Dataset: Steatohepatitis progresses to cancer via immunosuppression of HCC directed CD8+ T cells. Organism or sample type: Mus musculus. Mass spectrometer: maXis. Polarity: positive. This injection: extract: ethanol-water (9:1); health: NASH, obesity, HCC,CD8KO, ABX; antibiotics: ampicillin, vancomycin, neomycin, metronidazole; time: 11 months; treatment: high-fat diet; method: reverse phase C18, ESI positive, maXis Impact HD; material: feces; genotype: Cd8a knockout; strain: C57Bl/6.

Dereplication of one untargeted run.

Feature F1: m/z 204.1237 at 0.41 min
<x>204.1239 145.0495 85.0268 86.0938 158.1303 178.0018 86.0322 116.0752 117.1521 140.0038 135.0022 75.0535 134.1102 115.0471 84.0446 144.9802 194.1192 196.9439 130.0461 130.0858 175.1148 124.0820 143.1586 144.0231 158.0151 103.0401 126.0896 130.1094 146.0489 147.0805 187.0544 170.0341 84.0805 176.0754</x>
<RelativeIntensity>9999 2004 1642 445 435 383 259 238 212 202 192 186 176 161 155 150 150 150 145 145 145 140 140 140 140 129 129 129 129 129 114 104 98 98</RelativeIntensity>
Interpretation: Composition C9H18NO4+; not identified further. Confidence 0.99.
Assigned peaks: 84.0446: C4H6NO+ | 84.0805: C5H10N+ | 85.0268: C4H5O2+ | 103.0401: C4H7O3+ | 126.0896: C7H12NO+ | 130.0858: C6H12NO2+ | 145.0495: C6H9O4+ | 204.1239: C9H18NO4+ (precursor)

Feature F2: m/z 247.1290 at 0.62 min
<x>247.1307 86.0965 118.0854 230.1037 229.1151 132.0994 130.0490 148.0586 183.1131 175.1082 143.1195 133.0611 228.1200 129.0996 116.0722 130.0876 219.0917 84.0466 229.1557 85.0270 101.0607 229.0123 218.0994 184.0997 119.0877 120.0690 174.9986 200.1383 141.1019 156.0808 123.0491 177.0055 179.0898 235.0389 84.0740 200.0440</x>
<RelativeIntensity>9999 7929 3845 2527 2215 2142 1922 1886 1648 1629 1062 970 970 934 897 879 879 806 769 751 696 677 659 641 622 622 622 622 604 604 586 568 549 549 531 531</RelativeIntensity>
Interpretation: Ion formula probably C10H19N2O5+. Confidence 0.89.
Assigned peaks: 85.0270: C4H5O2+ | 86.0965: C5H12N+ | 101.0607: C5H9O2+ | 116.0722: C5H10NO2+ | 118.0854: C5H12NO2+ | 130.0490: C5H8NO3+ | 130.0876: C6H12NO2+ | 133.0611: C4H9N2O3+ | 141.1019: C7H13N2O+ | 143.1195: C7H15N2O+ | 148.0586: C5H10NO4+ | 175.1082: C7H15N2O3+ | 179.0898: C7H15O5+ | 183.1131: C9H15N2O2+ | 230.1037: C10H16NO5+ | 247.1307: C10H19N2O5+ (precursor)

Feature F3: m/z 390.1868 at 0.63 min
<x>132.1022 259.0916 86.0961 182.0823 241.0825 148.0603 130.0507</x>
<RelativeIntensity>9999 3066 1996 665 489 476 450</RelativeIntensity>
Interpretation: C16H28N3O8+; most likely C16H27N3O8 as [M+H]+. No structure assigned. Confidence 0.99.
Assigned peaks: 86.0961: C5H12N+ | 130.0507: C5H8NO3+ | 132.1022: C6H14NO2+ | 148.0603: C5H10NO4+ | 182.0823: C9H12NO3+ | 241.0825: C10H13N2O5+ | 259.0916: C10H15N2O6+

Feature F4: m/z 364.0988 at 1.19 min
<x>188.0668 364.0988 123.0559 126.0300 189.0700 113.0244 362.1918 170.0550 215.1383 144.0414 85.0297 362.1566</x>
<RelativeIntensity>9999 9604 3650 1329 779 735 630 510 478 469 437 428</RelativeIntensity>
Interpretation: C12H18N3O10+; most likely C12H17N3O10 as [M+H]+. No structure assigned. Likely class: Organooxygen compounds. Confidence 0.93.
Assigned peaks: 85.0297: C4H5O2+ | 113.0244: C5H5O3+ | 123.0559: C6H7N2O+ | 126.0300: C4H4N3O2+ | 144.0414: C4H6N3O3+ | 170.0550: C6H8N3O3+ | 188.0668: C6H10N3O4+ | 364.0988: C12H18N3O10+ (precursor)
Ranked candidates for C12H17N3O10 [M+H]+: O=C(O)C1OC(OCCn2c([N+](=O)[O-])cnc2CO)C(O)C(O)C1O (0.48) | O=C(O)C1OC(OCc2ncc([N+](=O)[O-])n2CCO)C(O)C(O)C1O (in silico) (0.08) | none of these (0.44)

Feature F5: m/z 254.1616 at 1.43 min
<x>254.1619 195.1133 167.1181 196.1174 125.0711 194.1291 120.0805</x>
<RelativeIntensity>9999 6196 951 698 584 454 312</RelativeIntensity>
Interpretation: C11H20N5O2+; most likely C11H19N5O2 as [M+H]+. No structure assigned. Likely class: Carboxylic acids and derivatives. Confidence 0.95.
Assigned peaks: 120.0805: C8H10N+ | 125.0711: C6H9N2O+ | 167.1181: C9H15N2O+ | 194.1291: C10H16N3O+ | 195.1133: C10H15N2O2+ | 254.1619: C11H20N5O2+ (precursor)
Ranked candidates for C11H19N5O2 [M+H]+: Verpacamide A, NC(N)=NCCCC1NC(=O)C2CCCN2C1=O (0.49) | none of these (0.51)

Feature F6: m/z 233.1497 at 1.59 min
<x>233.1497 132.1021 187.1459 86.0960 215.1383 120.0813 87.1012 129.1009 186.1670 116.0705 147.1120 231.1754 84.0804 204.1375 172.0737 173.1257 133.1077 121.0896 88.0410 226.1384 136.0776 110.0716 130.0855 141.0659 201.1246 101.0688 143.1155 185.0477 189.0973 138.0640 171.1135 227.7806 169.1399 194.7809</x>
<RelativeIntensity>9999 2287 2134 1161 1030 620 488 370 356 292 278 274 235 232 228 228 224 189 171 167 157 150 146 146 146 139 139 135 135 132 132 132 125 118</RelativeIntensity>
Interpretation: C10H21N2O4+; most likely C10H20N2O4 as [M+H]+. No structure assigned. Likely class: Carboxylic acids and derivatives. Confidence 0.97.
Assigned peaks: 84.0804: C5H10N+ | 86.0960: C5H12N+ | 116.0705: C5H10NO2+ | 120.0813: C8H10N+ | 129.1009: C6H13N2O+ | 130.0855: C6H12NO2+ | 132.1021: C6H14NO2+ | 147.1120: C6H15N2O2+ | 171.1135: C8H15N2O2+ | 187.1459: C9H19N2O2+ | 201.1246: C9H17N2O3+ | 215.1383: C10H19N2O3+ | 233.1497: C10H21N2O4+ (precursor)
Ranked candidates for C10H20N2O4 [M+H]+: Threonylleucine, CC(C)CC(NC(=O)C(N)C(C)O)C(=O)O (0.06) | Thr-Ile, CCC(C)C(NC(=O)C(N)C(C)O)C(=O)O (0.05) | none of these (0.89)

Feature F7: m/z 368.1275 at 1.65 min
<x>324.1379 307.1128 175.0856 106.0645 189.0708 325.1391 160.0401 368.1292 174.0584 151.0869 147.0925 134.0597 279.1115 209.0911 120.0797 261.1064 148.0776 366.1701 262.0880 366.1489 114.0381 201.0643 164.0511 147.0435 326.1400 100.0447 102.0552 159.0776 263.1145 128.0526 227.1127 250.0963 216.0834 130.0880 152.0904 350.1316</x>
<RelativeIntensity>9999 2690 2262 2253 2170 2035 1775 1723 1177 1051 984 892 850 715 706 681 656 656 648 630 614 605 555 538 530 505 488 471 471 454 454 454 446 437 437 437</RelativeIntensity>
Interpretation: C16H22N3O5S+; most likely C16H21N3O5S as [M+H]+. No structure assigned. Likely class: Carboxylic acids and derivatives. Confidence 0.95.
Assigned peaks: 102.0552: C4H8NO2+ | 106.0645: C7H8N+ | 114.0381: C5H8NS+ | 120.0797: C8H10N+ | 128.0526: C6H10NS+ | 134.0597: C8H8NO+ | 147.0435: C9H7O2+ | 147.0925: C9H11N2+ | 148.0776: C6H14NOS+ | 151.0869: C8H11N2O+ | 159.0776: C6H11N2O3+ | 160.0401: C9H6NO2+ | 174.0584: C7H12NO2S+ | 175.0856: C10H11N2O+ | 201.0643: C11H9N2O2+ | 209.0911: C10H13N2O3+ | 216.0834: C13H14NS+ | 250.0963: C15H12N3O+ | 261.1064: C14H17N2OS+ | 307.1128: C15H19N2O3S+ | 324.1379: C15H22N3O3S+ | 368.1292: C16H22N3O5S+ (precursor)
Ranked candidates for C16H21N3O5S [M+H]+: CC1(C)SC(C(NC(=O)C(N)c2ccccc2)C(=O)O)NC1C(=O)O (0.51) | none of these (0.49)

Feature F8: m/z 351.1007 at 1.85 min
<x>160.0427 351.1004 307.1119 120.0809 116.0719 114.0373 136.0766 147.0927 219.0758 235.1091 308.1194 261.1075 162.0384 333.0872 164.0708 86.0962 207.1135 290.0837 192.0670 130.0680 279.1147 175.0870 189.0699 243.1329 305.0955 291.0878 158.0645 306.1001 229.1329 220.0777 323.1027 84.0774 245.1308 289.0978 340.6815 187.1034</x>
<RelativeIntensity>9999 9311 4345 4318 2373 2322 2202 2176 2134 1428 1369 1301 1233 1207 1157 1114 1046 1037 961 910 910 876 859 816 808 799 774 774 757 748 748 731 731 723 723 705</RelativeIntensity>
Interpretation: C16H19N2O5S+; most likely C16H18N2O5S as [M+H]+. No structure assigned. Confidence 0.93.
Assigned peaks: 86.0962: C5H12N+ | 114.0373: C5H8NS+ | 116.0719: C5H10NO2+ | 120.0809: C8H10N+ | 130.0680: C6H12NS+ | 136.0766: C8H10NO+ | 147.0927: C9H11N2+ | 158.0645: C7H12NOS+ | 160.0427: C6H10NO2S+ | 164.0708: C9H10NO2+ | 175.0870: C10H11N2O+ | 207.1135: C11H15N2O2+ | 219.0758: C11H11N2O3+ | 229.1329: C14H17N2O+ | 235.1091: C12H15N2O3+ | 245.1308: C14H17N2O2+ | 261.1075: C14H17N2OS+ | 279.1147: C14H19N2O2S+ | 290.0837: C15H16NO3S+ | 305.0955: C15H17N2O3S+ | 307.1119: C15H19N2O3S+ | 323.1027: C15H19N2O4S+ | 333.0872: C16H17N2O4S+ | 351.1004: C16H19N2O5S+ (precursor)
Ranked candidates for C16H18N2O5S [M+H]+: penicillin v, CC1(C)SC2C(NC(=O)COc3ccccc3)C(=O)N2C1C(=O)O (0.08) | Penicillin X, CC1(C)SC2C(NC(=O)Cc3ccc(O)cc3)C(=O)N2C1C(=O)O (0.06) | CC1CSC2C(NC(=O)C(O)c3ccccc3)C(=O)N2C1C(=O)O (0.03) | none of these (0.83)

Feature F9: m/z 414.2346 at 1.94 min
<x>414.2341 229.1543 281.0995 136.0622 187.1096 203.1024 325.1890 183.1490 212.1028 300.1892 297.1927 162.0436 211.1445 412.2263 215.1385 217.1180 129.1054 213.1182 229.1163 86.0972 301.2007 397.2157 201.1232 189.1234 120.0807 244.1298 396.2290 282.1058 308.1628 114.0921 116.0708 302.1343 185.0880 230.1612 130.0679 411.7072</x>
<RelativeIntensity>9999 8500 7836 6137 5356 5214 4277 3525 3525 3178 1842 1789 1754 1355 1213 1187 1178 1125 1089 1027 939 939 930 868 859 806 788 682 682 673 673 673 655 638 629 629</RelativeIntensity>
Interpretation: C18H32N5O6+; most likely C18H31N5O6 as [M+H]+. No structure assigned. Likely class: Polypeptides. Confidence 0.95.
Assigned peaks: 86.0972: C5H12N+ | 114.0921: C6H12NO+ | 116.0708: C5H10NO2+ | 120.0807: C8H10N+ | 136.0622: C5H6N5+ | 183.1490: C10H19N2O+ | 189.1234: C8H17N2O3+ | 201.1232: C9H17N2O3+ | 203.1024: C8H15N2O4+ | 211.1445: C11H19N2O2+ | 212.1028: C9H14N3O3+ | 213.1182: C5H17N4O5+ | 215.1385: C10H19N2O3+ | 217.1180: C9H17N2O4+ | 229.1543: C11H21N2O3+ | 230.1612: C9H20N5O2+ | 244.1298: C10H18N3O4+ | 281.0995: C14H17O6+ | 297.1927: C14H25N4O3+ | 302.1343: C12H20N3O6+ | 308.1628: C15H22N3O4+ | 325.1890: C15H25N4O4+ | 414.2341: C18H32N5O6+ (precursor)
Ranked candidates for C18H31N5O6 [M+H]+: CCC(C)C(NC(=O)C1CCCN1C(=O)C(N)CC(N)=O)C(=O)NC(C)C(=O)O (in silico) (0.05) | CC(C)CC(NC(=O)C1CCCN1C(=O)CNC(=O)CN)C(=O)NC(C)C(=O)O (0.04) | CC(C)CC(NC(=O)C1CCCN1C(=O)C(N)CC(N)=O)C(=O)NC(C)C(=O)O (in silico) (0.03) | none of these (0.88)

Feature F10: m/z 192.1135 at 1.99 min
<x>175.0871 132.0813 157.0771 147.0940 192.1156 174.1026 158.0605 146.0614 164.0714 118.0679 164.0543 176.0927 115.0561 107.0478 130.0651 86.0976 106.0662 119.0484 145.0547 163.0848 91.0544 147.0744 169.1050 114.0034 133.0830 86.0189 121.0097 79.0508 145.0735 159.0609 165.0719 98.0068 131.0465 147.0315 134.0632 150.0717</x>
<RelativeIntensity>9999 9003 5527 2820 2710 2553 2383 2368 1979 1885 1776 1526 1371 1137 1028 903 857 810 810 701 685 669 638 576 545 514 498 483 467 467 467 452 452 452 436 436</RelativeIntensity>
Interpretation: Ion formula probably C10H14N3O+. Another ion of the same compound would help confirm this. Confidence 0.90.
Assigned peaks: 91.0544: C7H7+ | 106.0662: C7H8N+ | 119.0484: C8H7O+ | 130.0651: C9H8N+ | 132.0813: C9H10N+ | 146.0614: C9H8NO+ | 157.0771: C10H9N2+ | 163.0848: C9H11N2O+ | 174.1026: C10H12N3+ | 175.0871: C10H11N2O+

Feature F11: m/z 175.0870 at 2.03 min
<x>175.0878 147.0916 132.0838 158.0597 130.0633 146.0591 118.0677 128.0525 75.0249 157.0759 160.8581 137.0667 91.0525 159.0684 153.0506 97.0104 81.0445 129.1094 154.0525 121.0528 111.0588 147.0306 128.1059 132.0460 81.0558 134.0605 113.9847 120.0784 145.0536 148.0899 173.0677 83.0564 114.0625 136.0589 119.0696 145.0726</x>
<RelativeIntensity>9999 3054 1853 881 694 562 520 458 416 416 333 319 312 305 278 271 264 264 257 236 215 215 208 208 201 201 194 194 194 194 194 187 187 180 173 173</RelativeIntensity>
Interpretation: Composition C10H11N2O+; not identified further. Confidence 0.99.
Assigned peaks: 81.0445: C4H5N2+ | 91.0525: C7H7+ | 130.0633: C9H8N+ | 132.0460: C8H6NO+ | 134.0605: C8H8NO+ | 146.0591: C9H8NO+ | 147.0916: C9H11N2+ | 157.0759: C10H9N2+ | 158.0597: C10H8NO+ | 175.0878: C10H11N2O+ (precursor)

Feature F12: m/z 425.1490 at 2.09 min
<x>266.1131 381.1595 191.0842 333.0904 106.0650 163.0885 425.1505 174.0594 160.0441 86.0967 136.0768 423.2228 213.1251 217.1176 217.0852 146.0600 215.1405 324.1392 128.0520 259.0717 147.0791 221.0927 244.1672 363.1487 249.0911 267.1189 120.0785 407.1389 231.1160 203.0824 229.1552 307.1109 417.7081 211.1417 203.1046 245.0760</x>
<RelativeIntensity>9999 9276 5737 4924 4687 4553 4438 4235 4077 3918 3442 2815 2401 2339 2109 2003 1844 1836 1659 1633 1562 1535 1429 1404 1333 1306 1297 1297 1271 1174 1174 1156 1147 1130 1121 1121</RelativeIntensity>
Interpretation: C18H25N4O6S+; most likely C18H24N4O6S as [M+H]+. No structure assigned. Likely class: Carboxylic acids and derivatives. Confidence 0.96.
Assigned peaks: 86.0967: C5H12N+ | 106.0650: C7H8N+ | 128.0520: C6H10NS+ | 136.0768: C8H10NO+ | 146.0600: C9H8NO+ | 160.0441: C6H10NO2S+ | 163.0885: C6H15N2OS+ | 174.0594: C7H12NO2S+ | 203.0824: C11H11N2O2+ | 215.1405: C10H19N2O3+ | 217.0852: C13H13O3+ | 217.1176: C9H17N2O4+ | 221.0927: C11H13N2O3+ | 229.1552: C11H21N2O3+ | 266.1131: C12H16N3O4+ | 307.1109: C15H19N2O3S+ | 324.1392: C15H22N3O3S+ | 333.0904: C16H17N2O4S+ | 363.1487: C17H23N4O3S+ | 381.1595: C17H25N4O4S+ | 407.1389: C18H23N4O5S+ | 425.1505: C18H25N4O6S+ (precursor)

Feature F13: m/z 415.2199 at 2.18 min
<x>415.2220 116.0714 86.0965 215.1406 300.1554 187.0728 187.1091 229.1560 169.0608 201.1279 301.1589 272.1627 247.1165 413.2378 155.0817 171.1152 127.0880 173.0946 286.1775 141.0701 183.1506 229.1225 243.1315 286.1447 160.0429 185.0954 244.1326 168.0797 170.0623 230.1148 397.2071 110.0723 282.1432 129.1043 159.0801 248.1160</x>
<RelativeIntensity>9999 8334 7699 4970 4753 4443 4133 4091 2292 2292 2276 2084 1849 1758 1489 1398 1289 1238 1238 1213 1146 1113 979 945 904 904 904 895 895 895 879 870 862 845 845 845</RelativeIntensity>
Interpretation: C18H31N4O7+; most likely C18H30N4O7 as [M+H]+. No structure assigned. Confidence 0.91.
Assigned peaks: 86.0965: C5H12N+ | 110.0723: C5H8N3+ | 116.0714: C5H10NO2+ | 127.0880: C6H11N2O+ | 141.0701: C11H9+ | 155.0817: C7H11N2O2+ | 159.0801: C11H11O+ | 168.0797: C12H10N+ | 169.0608: C7H9N2O3+ | 171.1152: C13H15+ | 183.1506: C10H19N2O+ | 185.0954: C13H13O+ | 187.0728: C7H11N2O4+ | 187.1091: C8H15N2O3+ | 201.1279: C14H17O+ | 229.1225: C15H17O2+ | 244.1326: C15H18NO2+ | 247.1165: C11H19O6+ | 282.1432: C13H20N3O4+ | 286.1447: C17H20NO3+ | 286.1775: C13H24N3O4+ | 300.1554: C13H22N3O5+ | 397.2071: C18H29N4O6+ | 415.2220: C18H31N4O7+ (precursor)

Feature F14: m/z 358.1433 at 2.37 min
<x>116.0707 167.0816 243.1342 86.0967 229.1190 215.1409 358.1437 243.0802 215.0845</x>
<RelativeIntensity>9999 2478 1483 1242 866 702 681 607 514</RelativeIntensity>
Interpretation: C15H24N3O5S+; most likely C15H23N3O5S as [M+H]+. No structure assigned. Confidence 0.90.
Assigned peaks: 86.0967: C5H12N+ | 116.0707: C5H10NO2+ | 167.0816: C8H11N2O2+ | 215.0845: C9H15N2O2S+ | 229.1190: C10H17N2O4+ | 243.0802: C10H15N2O3S+ | 243.1342: C11H19N2O4+ | 358.1437: C15H24N3O5S+ (precursor)
Ranked candidates: CSCCC(NC(=O)C1CCC(=O)N1)C(=O)N1CCCC1C(=O)O as [M+H]+ (in silico) (0.21) | Glu-Met-Pro, CSCCC(NC(=O)C(N)CCC(=O)O)C(=O)N1CCCC1C(=O)O as [M+H-H2O]+ (0.05) | none of these (0.74)

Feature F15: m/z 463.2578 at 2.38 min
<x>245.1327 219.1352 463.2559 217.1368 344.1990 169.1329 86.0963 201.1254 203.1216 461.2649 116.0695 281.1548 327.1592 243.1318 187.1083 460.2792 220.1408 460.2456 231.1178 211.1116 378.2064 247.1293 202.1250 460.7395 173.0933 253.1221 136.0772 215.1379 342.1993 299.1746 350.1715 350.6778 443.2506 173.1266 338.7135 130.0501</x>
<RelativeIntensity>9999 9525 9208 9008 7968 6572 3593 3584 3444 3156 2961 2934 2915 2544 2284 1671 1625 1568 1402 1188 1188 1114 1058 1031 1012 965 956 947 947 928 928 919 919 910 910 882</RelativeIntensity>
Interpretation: C20H39N4O6S+; most likely C20H38N4O6S as [M+H]+. No structure assigned. Likely class: Carboxylic acids and derivatives. Confidence 0.95.
Assigned peaks: 86.0963: C5H12N+ | 116.0695: C5H10NO2+ | 130.0501: C5H8NO3+ | 169.1329: C9H17N2O+ | 173.0933: C7H13N2O3+ | 173.1266: C8H17N2O2+ | 187.1083: C8H15N2O3+ | 202.1250: C10H20NOS+ | 203.1216: C9H19N2OS+ | 215.1379: C10H19N2O3+ | 217.1368: C10H21N2OS+ | 219.1352: C9H19N2O4+ | 247.1293: C10H19N2O5+ | 342.1993: C16H28N3O5+ | 350.1715: C14H28N3O5S+ | 378.2064: C16H32N3O5S+ | 463.2559: C20H39N4O6S+ (precursor)

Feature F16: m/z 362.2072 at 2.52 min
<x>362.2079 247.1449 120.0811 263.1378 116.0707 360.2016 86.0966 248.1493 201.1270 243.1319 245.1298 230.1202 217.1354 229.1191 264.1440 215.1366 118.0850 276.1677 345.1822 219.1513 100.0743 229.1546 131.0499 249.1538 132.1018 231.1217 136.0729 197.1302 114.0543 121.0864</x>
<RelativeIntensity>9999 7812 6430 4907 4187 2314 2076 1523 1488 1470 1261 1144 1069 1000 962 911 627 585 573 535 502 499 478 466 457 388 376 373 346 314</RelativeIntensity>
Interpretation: C19H28N3O4+; most likely C19H27N3O4 as [M+H]+. No structure assigned. Likely class: Carboxylic acids and derivatives. Confidence 0.97.
Assigned peaks: 86.0966: C5H12N+ | 100.0743: C5H10NO+ | 114.0543: C5H8NO2+ | 116.0707: C5H10NO2+ | 118.0850: C5H12NO2+ | 120.0811: C8H10N+ | 131.0499: C9H7O+ | 132.1018: C6H14NO2+ | 201.1270: C14H17O+ | 215.1366: C10H19N2O3+ | 217.1354: C13H17N2O+ | 219.1513: C13H19N2O+ | 229.1191: C10H17N2O4+ | 229.1546: C11H21N2O3+ | 243.1319: C11H19N2O4+ | 245.1298: C14H17N2O2+ | 247.1449: C14H19N2O2+ | 263.1378: C14H19N2O3+ | 276.1677: C15H22N3O2+ | 345.1822: C19H25N2O4+ | 362.2079: C19H28N3O4+ (precursor)

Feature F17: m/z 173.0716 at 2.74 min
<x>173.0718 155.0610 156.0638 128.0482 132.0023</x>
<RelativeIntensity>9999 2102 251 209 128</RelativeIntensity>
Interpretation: C10H9N2O+; most likely C10H8N2O as [M+H]+. No structure assigned. Confidence 0.98.
Assigned peaks: 128.0482: C9H6N+ | 155.0610: C10H7N2+ | 173.0718: C10H9N2O+ (precursor)

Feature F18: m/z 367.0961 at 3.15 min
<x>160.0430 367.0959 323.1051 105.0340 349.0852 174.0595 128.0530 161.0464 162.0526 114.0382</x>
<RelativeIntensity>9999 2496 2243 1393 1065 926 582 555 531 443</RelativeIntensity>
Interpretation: C16H19N2O6S+; most likely C16H18N2O6S as [M+H]+. No structure assigned. Confidence 0.97.
Assigned peaks: 105.0340: C7H5O+ | 114.0382: C5H8NS+ | 128.0530: C6H10NS+ | 160.0430: C6H10NO2S+ | 174.0595: C7H12NO2S+ | 323.1051: C15H19N2O4S+ | 349.0852: C16H17N2O5S+ | 367.0959: C16H19N2O6S+ (precursor)
Ranked candidates for C16H18N2O6S [M+H]+: CC1(C)SC(C(NC(=O)C(=O)c2ccccc2)C(=O)O)NC1C(=O)O (in silico) (0.15) | CC1(C)SC(C(=O)C(NC(=O)c2ccccc2)C(=O)O)NC1C(=O)O (in silico) (0.06) | none of these (0.79)
